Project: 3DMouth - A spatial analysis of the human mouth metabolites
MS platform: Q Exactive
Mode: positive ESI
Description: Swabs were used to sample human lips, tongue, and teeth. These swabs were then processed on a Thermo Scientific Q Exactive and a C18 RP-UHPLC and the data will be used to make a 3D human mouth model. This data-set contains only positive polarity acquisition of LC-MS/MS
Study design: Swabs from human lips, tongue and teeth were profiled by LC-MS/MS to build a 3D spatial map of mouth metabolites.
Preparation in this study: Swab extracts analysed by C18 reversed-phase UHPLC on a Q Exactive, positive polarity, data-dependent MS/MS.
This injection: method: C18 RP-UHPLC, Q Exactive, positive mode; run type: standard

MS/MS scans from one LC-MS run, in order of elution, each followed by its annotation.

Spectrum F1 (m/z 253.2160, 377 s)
81.070,885 <C6H9+> / 83.086,645 <C6H11+> / 85.102,468 <C6H13+> / 95.086,999 <C7H11+> / 97.101,583 <C7H13+> / 99.081,750 <C6H11O+> / 109.101,617 <C8H13+> / 113.096,401 / 121.101,465 <C9H13+> / 123.117,363
Result: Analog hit: FA 20:2 | [M+H]+ | delta -56.0626 | -C4H8. Ion C16H29O2+, neutral C16H28O2. Most simply C4H8 fewer (shorter chain), position undetermined. The link is tentative.

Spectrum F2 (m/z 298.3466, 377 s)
81.070,10 / 83.086,12 <C6H11+> / 85.102,7 / 95.086,11 / 97.102,13 <C7H13+> / 102.128,16 <C6H16N+> / 109.101,9 / 186.221,181 <C12H28N+> / 187.225,28 / 298.346,999 <precursor>
Result: Ion formula C20H44N+; adduct and structure open. Class: Organonitrogen compounds. (p = 0.97)

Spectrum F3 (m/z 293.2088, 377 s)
81.070,121 <C6H9+> / 95.086,143 <C7H11+> / 109.101,114 <C8H13+> / 121.101,45 <C9H13+> / 123.117,55 / 135.117,44 <C10H15+> / 149.023,51 / 221.117,68 / 277.216,95 / 293.208,999 <precursor>
Result: Ion formula C16H30NaO3+; adduct and structure open. Another ion of the same compound would help confirm this. (p = 0.97)

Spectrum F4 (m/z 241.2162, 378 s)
81.070,403 <C6H9+> / 83.086,920 <C6H11+> / 85.065,192 <C5H9O+> / 95.086,573 <C7H11+> / 97.101,999 <C7H13+> / 109.101,484 <C8H13+> / 111.117,388 <C8H15+> / 123.117,239 / 186.221,199 / 241.216,466 <precursor>
Result: Ion formula C15H29O2+; adduct and structure open. (p = 1.00)

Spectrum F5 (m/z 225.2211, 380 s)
81.070,595 <C6H9+> / 83.086,624 <C6H11+> / 85.102,233 <C6H13+> / 95.086,999 <C7H11+> / 97.102,341 <C7H13+> / 105.034,397 / 109.101,704 <C8H13+> / 119.049,450 / 123.117,286 / 127.112,280 <C8H15O+ (C7H14 lost)>
Result: Ion formula C15H29O+; adduct and structure open. (p = 0.99)

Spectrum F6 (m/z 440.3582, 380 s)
85.102,220 <C6H13+> / 89.060,999 <C4H9O2+> / 90.063,53 / 95.087,46 / 133.086,503 <C6H13O3+> / 177.112,156 <C8H17O4+> / 229.216,62 <C14H29O2+> / 283.175,140 <C12H27O7+> / 423.331,176 <C22H47O7+ (NH3 lost)> / 424.334,46
Result: C22H50NO7+; most likely C22H46O7 as [M+NH4]+. No structure assigned. (p = 0.99).
Ranked candidates for C22H46O7 [M+NH4]+: CCCCCCCCCCOCCOCCOCCOCCOCCOCCO: 0.45; CC(C)CCCCCCCOCCOCCOCCOCCOCCOCCO: 0.06; other: 0.49

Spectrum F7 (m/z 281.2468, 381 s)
81.070,830 <C6H9+> / 83.086,876 <C6H11+> / 95.086,999 <C7H11+> / 97.102,850 <C7H13+> / 109.101,680 <C8H13+> / 111.117,374 <C8H15+> / 121.101,467 <C9H13+> / 123.117,364 / 135.117,404 <C10H15+> / 149.132,318 <C11H17+>
Result: Ion formula C18H33O2+; adduct and structure open. (p = 1.00)

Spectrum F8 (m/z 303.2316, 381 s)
81.070,100 <C6H9+> / 83.086,367 <C6H11+> / 89.060,89 / 95.086,145 <C7H11+> / 97.102,338 <C7H13+> / 109.101,107 <C8H13+> / 111.117,195 <C8H15+> / 285.221,462 <C20H29O+ (H2O lost)> / 286.224,127 / 303.231,999 <precursor>
Result: Ion formula C20H31O2+; adduct and structure open. (p = 0.99)

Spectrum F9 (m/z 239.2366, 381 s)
81.070,700 <C6H9+> / 83.086,681 <C6H11+> / 85.065,304 <C5H9O+> / 91.055,209 / 95.086,999 <C7H11+> / 97.102,616 <C7H13+> / 109.101,859 <C8H13+> / 111.117,245 <C8H15+> / 123.117,418 / 239.237,193 <precursor>
Result: Ion formula C16H31O+; adduct and structure open. (p = 1.00)

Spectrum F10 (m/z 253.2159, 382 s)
81.070,868 <C6H9+> / 83.086,394 <C6H11+> / 93.070,200 <C7H9+> / 95.086,999 <C7H11+> / 97.101,349 <C7H13+> / 109.101,809 <C8H13+> / 121.101,207 <C9H13+> / 123.117,328 / 127.112,451 / 217.195,253 <C16H25+ (2 H2O lost)>
Result: Level 3: related to FA 20:2, with -C4H8 (-56.0626 Da). Likely C16H28O2, observed as [M+H]+. Most simply C4H8 fewer (shorter chain), position undetermined. The scaffold is a hypothesis.

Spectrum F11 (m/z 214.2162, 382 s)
81.070,7 / 83.086,11 <C6H11+> / 85.102,21 <C6H13+> / 95.086,7 / 97.101,9 / 130.123,237 <C7H16NO+ (C6H12 lost)> / 131.085,5 / 131.126,21 / 144.138,8 / 214.216,999 <precursor>
Result: Ion formula C13H28NO+; adduct and structure open. (p = 1.00)

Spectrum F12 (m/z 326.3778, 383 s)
85.102,5 / 95.016,6 / 102.128,56 <C6H16N+> / 212.237,6 / 214.253,158 <C14H32N+> / 215.256,28 / 326.378,999 <precursor>
Result: Ion formula C22H48N+; adduct and structure open. (p = 0.95)

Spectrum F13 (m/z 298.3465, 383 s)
81.070,15 / 83.086,12 <C6H11+> / 95.086,18 / 97.101,12 <C7H13+> / 102.128,19 <C6H16N+> / 109.101,13 / 121.101,10 / 186.221,202 <C12H28N+> / 187.225,30 / 298.346,999 <precursor>
Result: Ion formula C20H44N+; adduct and structure open. (p = 0.97)

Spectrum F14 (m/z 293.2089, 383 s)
81.070,203 <C6H9+> / 83.086,56 <C6H11+> / 95.086,239 <C7H11+> / 109.101,173 <C8H13+> / 121.101,63 <C9H13+> / 123.117,85 / 149.023,87 / 253.216,57 <C16H29O2+ (HNaO lost)> / 277.216,91 / 293.208,999 <precursor>
Result: Ion formula C16H30NaO3+; adduct and structure open. Another ion of the same compound would help confirm this. (p = 0.97)

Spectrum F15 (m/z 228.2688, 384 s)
81.070,67 / 83.086,73 <C6H11+> / 85.065,25 / 95.086,133 / 97.102,45 <C7H13+> / 109.101,99 / 116.144,259 <C7H18N+> / 123.117,26 / 211.205,30 / 228.268,999 <precursor>
Result: Ion formula C15H34N+; adduct and structure open. (p = 0.94)

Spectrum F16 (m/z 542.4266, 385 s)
85.102,180 <C6H13+> / 87.044,46 <C4H7O2+> / 89.060,999 <C4H9O2+> / 90.063,50 / 117.091,49 <C6H13O2+> / 133.086,624 <C6H13O3+> / 134.089,47 / 177.112,197 <C8H17O4+> / 371.227,87 <C16H35O9+> / 525.399,57 <C27H57O9+ (NH3 lost)>
Result: Level 3: related to the [M+NH4]+ ion of Polidocanol, CCCCCCCCCCCCOCCOCCOCCOCCOCCOCCOCCOCCOCCO, with -C3H6O (-58.0419 Da). Ion C27H60NO9+, neutral C27H56O9. The link is tentative.

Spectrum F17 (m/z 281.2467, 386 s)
81.070,820 <C6H9+> / 83.086,759 <C6H11+> / 95.086,999 <C7H11+> / 97.065,403 <C6H9O+> / 97.102,702 <C7H13+> / 109.101,656 <C8H13+> / 121.101,454 <C9H13+> / 135.117,345 <C10H15+> / 245.226,394 <C18H29+ (2 H2O lost)> / 263.236,468 <C18H31O+ (H2O lost)>
Result: Ion formula C18H33O2+; adduct and structure open. (p = 1.00)

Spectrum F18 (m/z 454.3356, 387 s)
85.102,179 <C6H13+> / 89.060,999 <C4H9O2+> / 90.063,44 / 133.086,592 <C6H13O3+> / 134.089,41 / 177.112,179 <C8H17O4+> / 283.175,274 <C12H27O7+> / 284.178,44 / 437.347,82 / 447.347,42
Result: C22H48NO8+; most likely C22H44O8 as [M+NH4]+. No structure assigned. Class: Carboxylic acids and derivatives. (p = 0.92).
Ranked candidates for C22H44O8 [M+NH4]+: CCCCCCCCCOCCOCCOCCOCCOCCOCCOC=O (in silico): 0.14; other: 0.86

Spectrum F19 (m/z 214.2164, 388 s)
85.102,19 <C6H13+> / 130.123,237 <C7H16NO+ (C6H12 lost)> / 131.126,22 / 144.138,8 / 214.216,999 <precursor>
Result: C13H28NO+; most likely C13H27NO as [M+H]+. No structure assigned. (p = 1.00)

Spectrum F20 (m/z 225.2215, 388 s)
81.070,660 <C6H9+> / 83.086,827 <C6H11+> / 85.102,257 <C6H13+> / 95.086,999 <C7H11+> / 97.102,432 <C7H13+> / 105.034,900 / 109.101,715 <C8H13+> / 111.117,235 <C8H15+> / 123.117,295 / 225.221,777 <precursor>
Result: Ion formula C15H29O+; adduct and structure open. (p = 0.99)

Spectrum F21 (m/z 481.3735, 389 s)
85.102,200 <C6H13+> / 87.045,36 / 89.060,999 <C4H9O2+> / 90.063,48 / 97.102,32 / 117.091,36 / 133.086,434 <C6H13O3+> / 134.089,32 / 177.112,94 <C8H17O4+> / 447.346,28
Result: Ion formula C25H53O8+; adduct and structure open. (p = 0.98)

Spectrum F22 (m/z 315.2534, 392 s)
81.070,501 <C6H9+> / 83.086,519 <C6H11+> / 91.055,999 <C7H7+> / 92.058,644 / 95.086,619 <C7H11+> / 97.102,440 <C7H13+> / 109.101,402 <C8H13+> / 123.117,289 / 149.025,337 / 150.026,335
Result: Ion formula C18H35O4+; adduct and structure open. (p = 0.95)

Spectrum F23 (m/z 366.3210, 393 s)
85.102,179 <C6H13+> / 89.060,999 / 90.063,49 / 107.070,62 <C4H11O3+> / 133.086,429 / 151.096,56 <C6H15O4+> / 177.112,94 / 195.122,402 <C8H19O5+> / 349.294,276 <C19H41O5+ (NH3 lost)> / 350.298,82
Result: C19H44NO5+; most likely C19H40O5 as [M+NH4]+. No structure assigned. (p = 0.99).
Ranked candidates for C19H40O5 [M+NH4]+: 2-[2-[2-(2-undecoxyethoxy)ethoxy]ethoxy]ethanol, CCCCCCCCCCCOCCOCCOCCOCCO: 0.49; other: 0.51

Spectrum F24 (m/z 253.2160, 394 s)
81.070,717 <C6H9+> / 83.086,350 <C6H11+> / 95.086,999 <C7H11+> / 97.101,306 <C7H13+> / 109.101,663 <C8H13+> / 111.117,173 <C8H15+> / 121.101,192 <C9H13+> / 123.117,336 / 217.195,266 <C16H25+ (2 H2O lost)> / 235.205,207 <C16H27O+ (H2O lost)>
Result: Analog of FA 20:2; mass difference -56.0626, -C4H8. So [M+H]+ of C16H28O2. Likely change: C4H8 fewer (shorter chain). Treat the relationship as a lead only.

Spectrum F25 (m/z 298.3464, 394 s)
81.070,28 / 95.086,31 / 102.128,21 <C6H16N+> / 109.101,17 / 111.081,16 / 121.101,14 / 186.221,217 <C12H28N+> / 187.225,34 / 281.247,30 / 298.346,999 <precursor>
Result: Ion formula C20H44N+; adduct and structure open. Class: Organonitrogen compounds. (p = 0.97)

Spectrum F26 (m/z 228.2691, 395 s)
81.070,90 / 83.086,65 <C6H11+> / 85.102,24 <C6H13+> / 95.086,130 / 97.102,56 <C7H13+> / 109.101,77 / 111.117,26 <C8H15+> / 116.143,263 <C7H18N+> / 117.147,23 / 228.268,999 <precursor>
Result: Ion formula C15H34N+; adduct and structure open. (p = 0.94)

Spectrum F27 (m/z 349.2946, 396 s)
85.102,182 <C6H13+> / 89.060,999 / 90.063,47 / 107.071,63 <C4H11O3+> / 133.086,379 / 134.089,32 / 151.096,55 <C6H15O4+> / 177.112,62 / 195.122,190 <C8H19O5+> / 349.298,40 <precursor>
Result: Ion formula C19H41O5+; adduct and structure open. (p = 1.00)

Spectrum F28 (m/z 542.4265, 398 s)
85.102,196 <C6H13+> / 87.045,49 <C4H7O2+> / 89.060,999 <C4H9O2+> / 90.063,54 / 117.091,66 <C6H13O2+> / 133.086,564 <C6H13O3+> / 177.112,169 <C8H17O4+> / 243.232,59 <C15H31O2+> / 371.227,50 <C16H35O9+> / 525.399,60 <C27H57O9+ (NH3 lost)>
Result: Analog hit: Polidocanol | CCCCCCCCCCCCOCCOCCOCCOCCOCCOCCOCCOCCOCCO | [M+NH4]+ | delta -58.0419 | -C3H6O. So [M+NH4]+ of C27H56O9. The scaffold is a hypothesis.

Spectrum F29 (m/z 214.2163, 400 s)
81.070,12 <C6H9+> / 83.086,19 <C6H11+> / 85.102,22 <C6H13+> / 95.086,16 <C7H11+> / 97.101,21 <C7H13+> / 121.101,11 / 130.123,215 <C7H16NO+ (C6H12 lost)> / 131.126,19 / 177.164,9 / 214.216,999 <precursor>
Result: C13H28NO+; most likely C13H27NO as [M+H]+. No structure assigned. (p = 0.97)

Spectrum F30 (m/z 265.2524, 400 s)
81.070,789 <C6H9+> / 83.086,641 <C6H11+> / 95.086,999 <C7H11+> / 97.101,636 <C7H13+> / 109.101,685 <C8H13+> / 121.101,462 <C9H13+> / 135.117,449 <C10H15+> / 225.127,370 / 247.242,503 <C18H31+ (H2O lost)> / 265.252,817 <precursor>
Result: Ion formula C18H33O+; adduct and structure open. (p = 1.00)
